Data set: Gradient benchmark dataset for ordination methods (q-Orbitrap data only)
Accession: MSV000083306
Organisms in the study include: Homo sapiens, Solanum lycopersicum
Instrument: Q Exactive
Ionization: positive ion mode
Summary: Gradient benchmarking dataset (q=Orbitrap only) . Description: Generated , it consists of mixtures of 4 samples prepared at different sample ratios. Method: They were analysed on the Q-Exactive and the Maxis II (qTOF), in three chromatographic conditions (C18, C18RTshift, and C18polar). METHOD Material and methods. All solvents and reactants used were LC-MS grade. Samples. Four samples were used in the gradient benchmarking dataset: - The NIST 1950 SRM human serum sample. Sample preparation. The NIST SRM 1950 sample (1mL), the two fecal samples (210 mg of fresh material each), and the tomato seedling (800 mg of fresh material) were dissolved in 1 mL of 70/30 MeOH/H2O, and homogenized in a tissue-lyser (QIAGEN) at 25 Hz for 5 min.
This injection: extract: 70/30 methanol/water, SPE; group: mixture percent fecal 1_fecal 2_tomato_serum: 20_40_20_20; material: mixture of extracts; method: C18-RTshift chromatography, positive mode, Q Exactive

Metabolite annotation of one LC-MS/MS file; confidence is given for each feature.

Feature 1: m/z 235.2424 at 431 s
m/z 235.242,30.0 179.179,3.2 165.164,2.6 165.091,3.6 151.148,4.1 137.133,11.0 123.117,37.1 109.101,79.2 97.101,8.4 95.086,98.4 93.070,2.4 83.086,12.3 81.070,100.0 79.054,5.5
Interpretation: Composition C17H31+; not identified further. (p = 1.00).
Structure candidates, most likely first: heptadeca-8,10-dien-7-ol, CCCCCCC=CC=CC(O)CCCCCC as [M+H-H2O]+: 7%; heptadeca-9,11-dien-8-ol, CCCCCC=CC=CC(O)CCCCCCC as [M+H-H2O]+: 7%; heptadeca-7,9-dien-6-ol, CCCCCCCC=CC=CC(O)CCCCC as [M+H-H2O]+: 7%; 3Z,6Z,9Z-Heptadecatriene, CCC=CCC=CCC=CCCCCCCC as [M+H]+: 7%; something else: 72%
Annotated peaks: m/z 79.054 C6H7+; m/z 81.070 C6H9+; m/z 83.086 C6H11+; m/z 95.086 C7H11+; m/z 97.101 C7H13+; m/z 109.101 C8H13+; m/z 123.117 C9H15+; m/z 137.133 C10H17+; m/z 151.148 C11H19+; m/z 235.242 C17H31+ precursor

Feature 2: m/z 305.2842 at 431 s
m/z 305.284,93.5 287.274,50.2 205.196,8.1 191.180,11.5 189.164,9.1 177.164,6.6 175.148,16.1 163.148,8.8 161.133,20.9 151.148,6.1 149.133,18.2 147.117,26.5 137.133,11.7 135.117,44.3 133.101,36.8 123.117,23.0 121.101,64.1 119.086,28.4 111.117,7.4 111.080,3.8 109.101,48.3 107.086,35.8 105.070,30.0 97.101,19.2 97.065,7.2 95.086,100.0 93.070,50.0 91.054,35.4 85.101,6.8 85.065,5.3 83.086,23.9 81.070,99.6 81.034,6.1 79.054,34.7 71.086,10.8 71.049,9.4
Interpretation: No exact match. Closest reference: FA 18:2 ([M+H-H2O]+ 263.2369), shifted by +42.0470 (+C3H6). Ion formula C21H37O+. Likely change: C3H6 more (longer chain).
Annotated peaks: m/z 79.054 C6H7+; m/z 81.070 C6H9+; m/z 83.086 C6H11+; m/z 85.065 C5H9O+; m/z 85.101 C6H13+; m/z 91.054 C7H7+; m/z 93.070 C7H9+; m/z 95.086 C7H11+; m/z 97.065 C6H9O+; m/z 97.101 C7H13+; m/z 105.070 C8H9+; m/z 107.086 C8H11+; m/z 109.101 C8H13+; m/z 111.080 C7H11O+; m/z 111.117 C8H15+; m/z 119.086 C9H11+; m/z 123.117 C9H15+; m/z 137.133 C10H17+; m/z 147.117 C11H15+; m/z 149.133 C11H17+; m/z 151.148 C11H19+; m/z 161.133 C12H17+; m/z 163.148 C12H19+; m/z 175.148 C13H19+; m/z 177.164 C13H21+; m/z 189.164 C14H21+; m/z 191.180 C14H23+; m/z 205.196 C15H25+; m/z 287.274 C21H35+; m/z 305.284 C21H37O+ precursor

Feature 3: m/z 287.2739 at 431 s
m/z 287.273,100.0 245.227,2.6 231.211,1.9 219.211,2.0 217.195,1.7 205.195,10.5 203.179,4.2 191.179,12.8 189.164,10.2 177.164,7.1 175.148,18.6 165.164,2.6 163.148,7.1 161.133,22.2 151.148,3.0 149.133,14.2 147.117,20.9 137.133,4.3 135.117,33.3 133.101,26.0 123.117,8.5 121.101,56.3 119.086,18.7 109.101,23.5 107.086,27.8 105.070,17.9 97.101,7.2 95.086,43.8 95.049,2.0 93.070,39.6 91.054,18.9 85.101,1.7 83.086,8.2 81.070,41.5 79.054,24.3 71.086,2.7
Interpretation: Composition C21H35+; not identified further. (p = 0.99) May be an in-source fragment of 2.
Annotated peaks: m/z 71.086 C5H11+; m/z 79.054 C6H7+; m/z 81.070 C6H9+; m/z 83.086 C6H11+; m/z 91.054 C7H7+; m/z 93.070 C7H9+; m/z 95.086 C7H11+; m/z 97.101 C7H13+; m/z 105.070 C8H9+; m/z 107.086 C8H11+; m/z 109.101 C8H13+; m/z 119.086 C9H11+; m/z 123.117 C9H15+; m/z 137.133 C10H17+; m/z 147.117 C11H15+; m/z 149.133 C11H17+; m/z 151.148 C11H19+; m/z 161.133 C12H17+; m/z 163.148 C12H19+; m/z 165.164 C12H21+; m/z 175.148 C13H19+; m/z 177.164 C13H21+; m/z 189.164 C14H21+; m/z 191.179 C14H23+; m/z 203.179 C15H23+; m/z 205.195 C15H25+; m/z 245.227 C18H29+; m/z 287.273 C21H35+ precursor

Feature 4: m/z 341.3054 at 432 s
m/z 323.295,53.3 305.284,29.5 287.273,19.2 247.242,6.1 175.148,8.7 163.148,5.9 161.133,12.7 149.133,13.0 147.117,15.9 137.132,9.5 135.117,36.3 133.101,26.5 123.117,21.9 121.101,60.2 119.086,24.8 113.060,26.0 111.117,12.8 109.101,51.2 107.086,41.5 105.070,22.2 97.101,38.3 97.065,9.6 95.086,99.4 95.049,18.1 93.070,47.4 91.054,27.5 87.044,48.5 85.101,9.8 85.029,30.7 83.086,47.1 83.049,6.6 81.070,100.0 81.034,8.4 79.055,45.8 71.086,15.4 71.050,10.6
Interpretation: Likely formula C21H40O3 ([M+H]+, ion C21H41O3+). (p = 0.89).
Annotated peaks: m/z 71.050 C4H7O+; m/z 71.086 C5H11+; m/z 79.055 C6H7+; m/z 81.034 C5H5O+; m/z 81.070 C6H9+; m/z 83.049 C5H7O+; m/z 83.086 C6H11+; m/z 85.029 C4H5O2+; m/z 85.101 C6H13+; m/z 87.044 C4H7O2+; m/z 91.054 C7H7+; m/z 93.070 C7H9+; m/z 95.049 C6H7O+; m/z 95.086 C7H11+; m/z 97.065 C6H9O+; m/z 97.101 C7H13+; m/z 105.070 C8H9+; m/z 107.086 C8H11+; m/z 109.101 C8H13+; m/z 111.117 C8H15+; m/z 113.060 C6H9O2+; m/z 119.086 C9H11+; m/z 123.117 C9H15+; m/z 137.132 C10H17+; m/z 147.117 C11H15+; m/z 149.133 C11H17+; m/z 161.133 C12H17+; m/z 163.148 C12H19+; m/z 175.148 C13H19+; m/z 247.242 C18H31+; m/z 287.273 C21H35+; m/z 305.284 C21H37O+; m/z 323.295 C21H39O2+

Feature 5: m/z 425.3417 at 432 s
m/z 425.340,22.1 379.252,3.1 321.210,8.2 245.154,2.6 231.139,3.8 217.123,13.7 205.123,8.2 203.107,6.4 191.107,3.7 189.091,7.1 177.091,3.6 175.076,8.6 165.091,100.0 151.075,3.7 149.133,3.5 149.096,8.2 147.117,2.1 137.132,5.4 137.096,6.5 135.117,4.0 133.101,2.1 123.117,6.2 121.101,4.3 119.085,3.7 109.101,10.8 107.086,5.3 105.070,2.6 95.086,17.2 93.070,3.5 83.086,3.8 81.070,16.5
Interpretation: Likely formula C29H44O2 ([M+H]+, ion C29H45O2+). Likely class: Prenol lipids. (p = 0.92).
Structure candidates for C29H44O2 [M+H]+, most likely first: alpha-Tocotrienol, CC(C)=CCCC(C)=CCCC(C)=CCCC1(C)CCc2c(C)c(O)c(C)c(C)c2O1: 55%; C=CC(=C(C)CCC=C(C)CCCC(C)C)C1(C)CCc2c(C)c(O)c(C)c(C)c2O1: 3%; something else: 42%
Annotated peaks: m/z 81.070 C6H9+; m/z 95.086 C7H11+; m/z 107.086 C8H11+; m/z 109.101 C8H13+; m/z 123.117 C9H15+; m/z 137.096 C9H13O+; m/z 137.132 C10H17+; m/z 149.096 C10H13O+; m/z 165.091 C10H13O2+; m/z 175.076 C11H11O2+; m/z 189.091 C12H13O2+; m/z 203.107 C13H15O2+; m/z 205.123 C13H17O2+; m/z 217.123 C14H17O2+; m/z 425.340 C29H45O2+ precursor

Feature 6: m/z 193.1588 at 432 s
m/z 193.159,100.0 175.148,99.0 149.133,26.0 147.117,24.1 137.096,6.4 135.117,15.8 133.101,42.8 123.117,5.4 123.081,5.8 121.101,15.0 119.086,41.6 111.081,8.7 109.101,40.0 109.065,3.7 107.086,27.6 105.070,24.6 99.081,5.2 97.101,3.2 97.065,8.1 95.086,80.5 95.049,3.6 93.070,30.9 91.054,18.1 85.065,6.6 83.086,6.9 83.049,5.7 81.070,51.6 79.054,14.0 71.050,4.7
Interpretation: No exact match. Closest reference: 12-Hydroxy lauric acid, O=C(O)CCCCCCCCCCCO ([M+H-2H2O]+ 181.1587), shifted by +12.0000 (+C). That gives C13H21O+. The formula is firmer than the structure.
Annotated peaks: m/z 71.050 C4H7O+; m/z 79.054 C6H7+; m/z 81.070 C6H9+; m/z 83.049 C5H7O+; m/z 83.086 C6H11+; m/z 85.065 C5H9O+; m/z 91.054 C7H7+; m/z 93.070 C7H9+; m/z 95.049 C6H7O+; m/z 95.086 C7H11+; m/z 97.065 C6H9O+; m/z 97.101 C7H13+; m/z 99.081 C6H11O+; m/z 105.070 C8H9+; m/z 107.086 C8H11+; m/z 109.065 C7H9O+; m/z 109.101 C8H13+; m/z 111.081 C7H11O+; m/z 119.086 C9H11+; m/z 123.081 C8H11O+; m/z 123.117 C9H15+; m/z 137.096 C9H13O+; m/z 147.117 C11H15+; m/z 149.133 C11H17+; m/z 175.148 C13H19+; m/z 193.159 C13H21O+ precursor

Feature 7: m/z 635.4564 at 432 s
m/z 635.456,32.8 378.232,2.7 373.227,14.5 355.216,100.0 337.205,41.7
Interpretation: Unknown.

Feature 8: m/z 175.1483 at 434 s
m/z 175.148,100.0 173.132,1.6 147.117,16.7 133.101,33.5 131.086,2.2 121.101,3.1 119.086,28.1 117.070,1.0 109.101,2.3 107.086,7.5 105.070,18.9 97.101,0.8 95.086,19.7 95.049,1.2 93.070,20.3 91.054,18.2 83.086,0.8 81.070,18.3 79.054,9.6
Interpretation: Composition C13H19+; not identified further. (p = 1.00) May be an in-source fragment of 2.
Annotated peaks: m/z 79.054 C6H7+; m/z 81.070 C6H9+; m/z 91.054 C7H7+; m/z 93.070 C7H9+; m/z 95.086 C7H11+; m/z 105.070 C8H9+; m/z 107.086 C8H11+; m/z 109.101 C8H13+; m/z 119.086 C9H11+; m/z 131.086 C10H11+; m/z 147.117 C11H15+; m/z 175.148 C13H19+ precursor

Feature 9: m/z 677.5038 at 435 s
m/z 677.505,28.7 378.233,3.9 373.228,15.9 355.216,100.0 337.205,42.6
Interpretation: No confident match or formula.

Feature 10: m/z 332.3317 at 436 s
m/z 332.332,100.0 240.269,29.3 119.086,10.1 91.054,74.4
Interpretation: [M]+ of C23H42N: Benzyl-dimethyl-tetradecylammonium, CCCCCCCCCCCCCC[N+](C)(C)Cc1ccccc1, or an isomer much like it. Likely class: Benzene and substituted derivatives. (p = 0.98).
Structure candidates for C23H42N [M]+, most likely first: Benzyl-dimethyl-tetradecylammonium, CCCCCCCCCCCCCC[N+](C)(C)Cc1ccccc1: 98%; something else: 2%
Annotated peaks: m/z 91.054 C7H7+; m/z 119.086 C9H11+; m/z 240.269 C16H34N+; m/z 332.332 C23H42N+ precursor

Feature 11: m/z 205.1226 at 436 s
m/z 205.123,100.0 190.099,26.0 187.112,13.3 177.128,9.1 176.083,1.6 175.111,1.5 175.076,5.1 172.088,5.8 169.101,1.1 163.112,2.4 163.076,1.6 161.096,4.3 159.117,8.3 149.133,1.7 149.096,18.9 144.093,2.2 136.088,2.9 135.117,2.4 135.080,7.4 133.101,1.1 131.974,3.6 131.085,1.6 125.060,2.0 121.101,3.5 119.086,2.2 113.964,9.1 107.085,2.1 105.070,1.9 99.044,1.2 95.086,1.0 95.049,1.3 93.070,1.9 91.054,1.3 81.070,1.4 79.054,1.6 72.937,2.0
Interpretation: Composition C13H17O2+; not identified further. (p = 1.00).
Annotated peaks: m/z 79.054 C6H7+; m/z 81.070 C6H9+; m/z 91.054 C7H7+; m/z 93.070 C7H9+; m/z 95.049 C6H7O+; m/z 95.086 C7H11+; m/z 99.044 C5H7O2+; m/z 105.070 C8H9+; m/z 107.085 C8H11+; m/z 119.086 C9H11+; m/z 125.060 C7H9O2+; m/z 131.085 C10H11+; m/z 135.080 C9H11O+; m/z 136.088 C9H12O+•; m/z 149.096 C10H13O+; m/z 149.133 C11H17+; m/z 159.117 C12H15+; m/z 161.096 C11H13O+; m/z 163.076 C10H11O2+; m/z 163.112 C11H15O+; m/z 169.101 C13H13+; m/z 172.088 C12H12O+•; m/z 175.076 C11H11O2+; m/z 175.111 C12H15O+; m/z 177.128 C12H17O+; m/z 187.112 C13H15O+; m/z 190.099 C12H14O2+•; m/z 205.123 C13H17O2+ precursor

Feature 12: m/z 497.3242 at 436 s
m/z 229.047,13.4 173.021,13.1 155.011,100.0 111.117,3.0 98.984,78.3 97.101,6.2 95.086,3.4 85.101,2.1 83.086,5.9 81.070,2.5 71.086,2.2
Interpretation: Lipid LPG O-18:1 (C24H49O8P, [M+H]+); chains and positions are not fixed. (p = 0.95).
Annotated peaks: m/z 83.086 C6H11+; m/z 97.101 C7H13+; m/z 98.984 H4O4P+; m/z 155.011 C3H8O5P+; m/z 173.021 C3H10O6P+; m/z 229.047 C6H14O7P+

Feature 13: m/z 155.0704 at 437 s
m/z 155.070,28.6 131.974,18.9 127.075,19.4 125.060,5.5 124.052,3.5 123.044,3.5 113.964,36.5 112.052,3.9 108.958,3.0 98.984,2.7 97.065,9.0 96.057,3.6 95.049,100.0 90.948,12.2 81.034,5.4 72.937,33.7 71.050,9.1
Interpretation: Composition C8H11O3+; not identified further. (p = 1.00).
Annotated peaks: m/z 71.050 C4H7O+; m/z 81.034 C5H5O+; m/z 95.049 C6H7O+; m/z 97.065 C6H9O+; m/z 125.060 C7H9O2+; m/z 127.075 C7H11O2+; m/z 155.070 C8H11O3+ precursor

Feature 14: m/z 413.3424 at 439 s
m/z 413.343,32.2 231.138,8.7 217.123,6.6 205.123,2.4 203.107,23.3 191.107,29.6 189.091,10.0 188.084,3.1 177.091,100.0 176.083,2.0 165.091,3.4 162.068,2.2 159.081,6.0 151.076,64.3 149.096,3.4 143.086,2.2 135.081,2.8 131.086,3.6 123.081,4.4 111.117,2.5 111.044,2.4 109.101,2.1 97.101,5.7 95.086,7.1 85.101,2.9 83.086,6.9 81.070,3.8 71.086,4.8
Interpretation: Tentative composition C28H45O2+. Likely class: Prenol lipids. (p = 0.83).
Annotated peaks: m/z 71.086 C5H11+; m/z 83.086 C6H11+; m/z 95.086 C7H11+; m/z 97.101 C7H13+; m/z 123.081 C8H11O+; m/z 151.076 C9H11O2+; m/z 159.081 C11H11O+; m/z 177.091 C11H13O2+; m/z 189.091 C12H13O2+; m/z 191.107 C12H15O2+; m/z 203.107 C13H15O2+; m/z 217.123 C14H17O2+; m/z 231.138 C15H19O2+; m/z 413.343 C28H45O2+ precursor

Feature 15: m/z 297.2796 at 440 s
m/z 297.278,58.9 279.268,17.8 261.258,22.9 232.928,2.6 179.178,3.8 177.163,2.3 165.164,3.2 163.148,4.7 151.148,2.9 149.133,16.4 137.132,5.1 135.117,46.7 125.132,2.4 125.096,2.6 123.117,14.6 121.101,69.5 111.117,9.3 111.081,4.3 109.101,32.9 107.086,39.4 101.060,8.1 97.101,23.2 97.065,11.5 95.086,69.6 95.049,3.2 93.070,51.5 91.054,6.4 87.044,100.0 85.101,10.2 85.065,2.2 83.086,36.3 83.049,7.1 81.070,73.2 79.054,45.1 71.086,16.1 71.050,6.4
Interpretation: Likely formula C19H36O2 ([M+H]+, ion C19H37O2+). (p = 0.78).
Annotated peaks: m/z 71.050 C4H7O+; m/z 71.086 C5H11+; m/z 79.054 C6H7+; m/z 81.070 C6H9+; m/z 83.049 C5H7O+; m/z 83.086 C6H11+; m/z 85.101 C6H13+; m/z 87.044 C4H7O2+; m/z 91.054 C7H7+; m/z 93.070 C7H9+; m/z 95.086 C7H11+; m/z 97.065 C6H9O+; m/z 97.101 C7H13+; m/z 101.060 C5H9O2+; m/z 107.086 C8H11+; m/z 109.101 C8H13+; m/z 111.081 C7H11O+; m/z 111.117 C8H15+; m/z 123.117 C9H15+; m/z 137.132 C10H17+; m/z 149.133 C11H17+; m/z 163.148 C12H19+; m/z 261.258 C19H33+; m/z 279.268 C19H35O+; m/z 297.278 C19H37O2+ precursor

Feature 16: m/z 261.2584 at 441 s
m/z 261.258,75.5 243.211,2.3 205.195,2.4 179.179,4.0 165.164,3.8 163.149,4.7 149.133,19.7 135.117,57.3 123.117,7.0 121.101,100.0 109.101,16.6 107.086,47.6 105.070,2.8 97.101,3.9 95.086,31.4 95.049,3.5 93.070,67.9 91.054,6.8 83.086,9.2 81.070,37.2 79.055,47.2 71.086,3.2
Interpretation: Composition C19H33+; not identified further. (p = 1.00) Possibly an in-source product of 15.
Annotated peaks: m/z 79.055 C6H7+; m/z 81.070 C6H9+; m/z 83.086 C6H11+; m/z 91.054 C7H7+; m/z 93.070 C7H9+; m/z 95.086 C7H11+; m/z 107.086 C8H11+; m/z 109.101 C8H13+; m/z 123.117 C9H15+; m/z 149.133 C11H17+; m/z 163.149 C12H19+; m/z 179.179 C13H23+; m/z 261.258 C19H33+ precursor

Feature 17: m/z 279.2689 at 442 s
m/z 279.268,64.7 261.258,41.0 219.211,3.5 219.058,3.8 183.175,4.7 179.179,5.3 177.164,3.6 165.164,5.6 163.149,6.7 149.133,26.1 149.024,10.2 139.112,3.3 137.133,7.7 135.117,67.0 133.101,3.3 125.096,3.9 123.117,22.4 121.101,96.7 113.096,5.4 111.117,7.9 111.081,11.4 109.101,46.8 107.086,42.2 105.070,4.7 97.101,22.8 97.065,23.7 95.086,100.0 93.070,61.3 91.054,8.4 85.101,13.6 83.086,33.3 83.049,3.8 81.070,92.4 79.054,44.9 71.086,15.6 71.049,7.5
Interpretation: Composition C19H35O+; not identified further. (p = 1.00).
Annotated peaks: m/z 71.049 C4H7O+; m/z 71.086 C5H11+; m/z 79.054 C6H7+; m/z 81.070 C6H9+; m/z 83.086 C6H11+; m/z 85.101 C6H13+; m/z 91.054 C7H7+; m/z 93.070 C7H9+; m/z 95.086 C7H11+; m/z 97.065 C6H9O+; m/z 97.101 C7H13+; m/z 105.070 C8H9+; m/z 107.086 C8H11+; m/z 109.101 C8H13+; m/z 111.081 C7H11O+; m/z 111.117 C8H15+; m/z 113.096 C7H13O+; m/z 123.117 C9H15+; m/z 137.133 C10H17+; m/z 149.133 C11H17+; m/z 163.149 C12H19+; m/z 165.164 C12H21+; m/z 179.179 C13H23+; m/z 183.175 C12H23O+; m/z 261.258 C19H33+; m/z 279.268 C19H35O+ precursor

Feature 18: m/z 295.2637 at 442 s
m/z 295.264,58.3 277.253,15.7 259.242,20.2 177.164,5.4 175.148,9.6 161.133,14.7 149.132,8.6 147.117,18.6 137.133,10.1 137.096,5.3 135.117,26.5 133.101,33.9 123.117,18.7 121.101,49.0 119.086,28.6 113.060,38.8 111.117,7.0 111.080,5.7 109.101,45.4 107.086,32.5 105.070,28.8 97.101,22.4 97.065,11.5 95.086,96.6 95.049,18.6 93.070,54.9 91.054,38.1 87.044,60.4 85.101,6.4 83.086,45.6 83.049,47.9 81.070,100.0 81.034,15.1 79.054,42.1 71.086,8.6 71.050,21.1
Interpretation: Composition C19H35O2+; not identified further. (p = 0.99).
Annotated peaks: m/z 71.050 C4H7O+; m/z 71.086 C5H11+; m/z 79.054 C6H7+; m/z 81.034 C5H5O+; m/z 81.070 C6H9+; m/z 83.049 C5H7O+; m/z 83.086 C6H11+; m/z 85.101 C6H13+; m/z 87.044 C4H7O2+; m/z 91.054 C7H7+; m/z 93.070 C7H9+; m/z 95.049 C6H7O+; m/z 95.086 C7H11+; m/z 97.065 C6H9O+; m/z 97.101 C7H13+; m/z 105.070 C8H9+; m/z 107.086 C8H11+; m/z 109.101 C8H13+; m/z 111.080 C7H11O+; m/z 111.117 C8H15+; m/z 113.060 C6H9O2+; m/z 119.086 C9H11+; m/z 123.117 C9H15+; m/z 137.096 C9H13O+; m/z 137.133 C10H17+; m/z 147.117 C11H15+; m/z 149.132 C11H17+; m/z 161.133 C12H17+; m/z 177.164 C13H21+; m/z 259.242 C19H31+; m/z 277.253 C19H33O+; m/z 295.264 C19H35O2+ precursor
